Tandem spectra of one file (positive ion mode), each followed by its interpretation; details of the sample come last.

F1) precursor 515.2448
picco 127.0871: 15 "C6H11N2O+"
picco 141.1020: 18 "C7H13N2O+"
picco 141.1215: 6
picco 155.0812: 47 "C7H11N2O2+"
picco 156.0858: 10
picco 169.0959: 11
picco 170.1008: 8
picco 186.1221: 57
picco 205.0814: 15 "C7H13N2O5+"
picco 211.1492: 6
picco 302.1352: 100
picco 303.1366: 19
picco 304.1402: 8
picco 327.1677: 8
Assignment: Ion C21H35N6O9+, likely [M+H]+ of C21H34N6O9; structure open. Likely class: Carboxylic acids and derivatives. Observed at 68 s.
Ranked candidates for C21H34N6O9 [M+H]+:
- CC(C)C(NC(=O)C(N)CC(N)=O)C(=O)N1CCCC1C(=O)NCC(=O)NC(CCC(=O)O)C(=O)O (in silico) (0.21)
- something else (0.79)

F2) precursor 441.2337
picco 93.0718: 9
picco 116.0716: 38
picco 169.1332: 100 "C9H17N2O+"
picco 170.1405: 13
picco 173.1280: 11 "C8H17N2O2+"
picco 181.0984: 25
picco 193.0910: 12
picco 197.1282: 49 "C10H17N2O2+"
picco 200.1443: 12
picco 213.1217: 42
picco 227.1014: 48 "C10H15N2O4+"
picco 244.1314: 21
picco 245.1064: 9
picco 327.1747: 14
Assignment: The ion is C20H33N4O7+. Observed at 91 s.

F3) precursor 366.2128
picco 106.0637: 7
picco 110.0710: 100 "C5H8N3+"
picco 114.0372: 9
picco 128.0517: 13
picco 132.0809: 7 "C9H10N+"
picco 147.0907: 10 "C9H11N2+"
picco 160.0428: 15
picco 174.0569: 7
picco 178.1350: 6
picco 229.1546: 29 "C11H21N2O3+"
picco 230.1561: 7
picco 235.1192: 27 "C11H15N4O2+"
picco 236.1208: 5
picco 330.1906: 11 "C17H24N5O2+ loss of 2 H2O"
Assignment: Ion C17H28N5O4+, likely [M+H]+ of C17H27N5O4; structure open. Observed at 115 s.
Ranked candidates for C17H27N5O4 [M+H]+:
- CC(C)CC(NC(=O)C1CCCN1C(=O)C(N)Cc1cnc[nH]1)C(=O)O (0.26)
- CCC(C)C(NC(=O)C1CCCN1C(=O)C(N)Cc1cnc[nH]1)C(=O)O (0.16)
- something else (0.58)

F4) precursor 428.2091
picco 126.0212: 4 "C2H8NO3S+"
picco 137.0971: 13
picco 165.0909: 100 "C10H13O2+"
picco 166.0941: 12
Assignment: The ion is C21H34NO6S+. Likely class: Benzopyrans. Observed at 136 s.

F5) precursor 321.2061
picco 95.0855: 5 "C7H11+"
picco 109.1007: 7 "C8H13+"
picco 119.0860: 4 "C9H11+"
picco 122.0715: 4
picco 137.0950: 23 "C9H13O+"
picco 165.0910: 100 "C10H13O2+"
picco 166.0950: 14
picco 173.1328: 4 "C13H17+"
Assignment: Tentative: 5'-Carboxy-alpha-chromanol (C19H28O4, [M+H]+), Cc1c(C)c2c(c(C)c1O)CCC(C)(CCCC(C)C(=O)O)O2, or a close isomer. (Organoheterocyclic compounds / Benzopyrans). Observed at 144 s.

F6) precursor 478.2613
picco 126.0217: 88 "C2H8NO3S+"
picco 159.1167: 27 "C12H15+"
picco 161.0964: 34 "C11H13O+"
picco 175.1123: 31 "C12H15O+"
picco 175.1477: 26 "C13H19+"
picco 177.1276: 32 "C12H17O+"
picco 199.1482: 43 "C15H19+"
picco 208.0643: 45 "C7H14NO4S+"
picco 211.1474: 28 "C16H19+"
picco 217.1590: 68
picco 335.2364: 66 "C24H31O+"
picco 342.1719: 28
picco 353.2467: 100 "C24H33O2+"
picco 478.2616: 55 "C26H40NO5S+ precursor"
Assignment: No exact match. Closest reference: taurohyocholic acid, CC(CCC(=O)NCCS(=O)(=O)O)C1CCC2C3C(O)C(O)C4CC(O)CCC4(C)C3CCC12C ([M+H-2H2O]+ 480.2778), shifted by -2.0157 (-H2). (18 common, 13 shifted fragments) That gives C26H40NO5S+. Treat the relationship as a lead only. Observed at 151 s.

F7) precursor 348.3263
picco 91.0539: 78 "C7H7+"
picco 110.0694: 10
picco 112.0872: 7
picco 114.0429: 8
picco 133.1029: 10
picco 160.0403: 9
picco 188.0524: 7
picco 199.9642: 7
picco 218.1073: 7
picco 256.2629: 100 "C16H34NO+ loss of C7H8"
picco 257.2656: 14
picco 266.0449: 7
picco 300.0353: 11
picco 348.3270: 62 "C23H42NO+ precursor"
Assignment: The ion is C23H42NO+. Observed at 163 s.

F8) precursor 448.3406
picco 85.0285: 61 "C4H5O2+"
picco 93.0688: 30 "C7H9+"
picco 95.0842: 18
picco 107.0862: 16 "C8H11+"
picco 119.0827: 34
picco 121.1011: 37 "C9H13+"
picco 133.1016: 22 "C10H13+"
picco 135.1167: 17 "C10H15+"
picco 144.1006: 44 "C7H14NO2+"
picco 145.1042: 22
picco 157.0523: 16 "C10H7NO+•"
picco 161.1333: 18
picco 163.1106: 16 "C11H15O+"
picco 448.3388: 100 "C27H46NO4+ precursor"
Assignment: The ion is C27H46NO4+. Observed at 224 s.

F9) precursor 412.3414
picco 85.0278: 65 "C4H5O2+"
picco 97.1015: 14 "C7H13+"
picco 111.1174: 11 "C8H15+"
picco 135.1137: 14
picco 144.1030: 39
picco 149.1320: 14 "C11H17+"
picco 151.1512: 13
picco 153.1284: 11
picco 161.0943: 11
picco 177.1604: 15
picco 210.1379: 13
picco 227.1248: 12
picco 353.2685: 15 "C21H37O4+ loss of C3H9N"
picco 412.3414: 100 "C24H46NO4+ precursor"
Assignment: [M+H]+ of CAR 17:1, C24H45NO4 (rule-based lipid annotation). Observed at 230 s.

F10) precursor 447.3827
picco 107.0801: 7
picco 120.0869: 7
picco 129.0990: 7
picco 137.0605: 9
picco 137.0927: 11
picco 155.1085: 7
picco 165.0905: 100 "C10H13O2+"
picco 166.0920: 20
picco 189.1680: 8
picco 350.3134: 7
picco 389.1619: 9
picco 416.2361: 8
picco 440.7773: 8
picco 445.2214: 9
Assignment: The ion is C29H51O3+. Likely class: Prenol lipids. Observed at 287 s.
Ranked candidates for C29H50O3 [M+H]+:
- Cc1c(C)c2c(c(C)c1O)CCC(C)(CCCC(C)CC(O)CC(C)CCCC(C)C)O2 (0.13)
- 13-hydroxy-alpha-tocopherol, Cc1c(C)c2c(c(C)c1O)CCC(C)(CCCC(C)CCCC(C)CCCC(C)CO)O2 (0.09)
- Cc1c(C)c2c(c(C)c1O)CCC(C)(COCCC(C)CCCC(C)CCCC(C)C)O2 (0.04)
- something else (0.74)

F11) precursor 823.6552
picco 146.9802: 5
picco 184.0745: 9
picco 264.2758: 4
picco 401.3428: 5 "C27H45O2+"
picco 423.3214: 100 "C27H44NaO2+"
picco 424.3282: 27 "C27H45NaO2+•"
picco 441.3342: 75
picco 442.3369: 15
picco 464.3557: 6
picco 639.6122: 4
picco 754.5204: 4
Assignment: The ion is C54H88NaO4+. Likely class: Steroids and steroid derivatives. Observed at 345 s.

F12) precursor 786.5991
picco 146.9817: 31
picco 184.0737: 100 "C5H15NO4P+"
picco 185.0769: 5
picco 578.5207: 7
picco 599.4981: 6
picco 600.5018: 13
picco 724.4952: 10
picco 783.5674: 11
picco 784.5736: 5
Assignment: The ion is C44H85NO8P+. Observed at 371 s.

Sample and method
Source: Mus musculus
MS platform: impact
Sample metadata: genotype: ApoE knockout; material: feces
Project: ApoE-Knockout Mice Hypoxia Antibiotics
Accession: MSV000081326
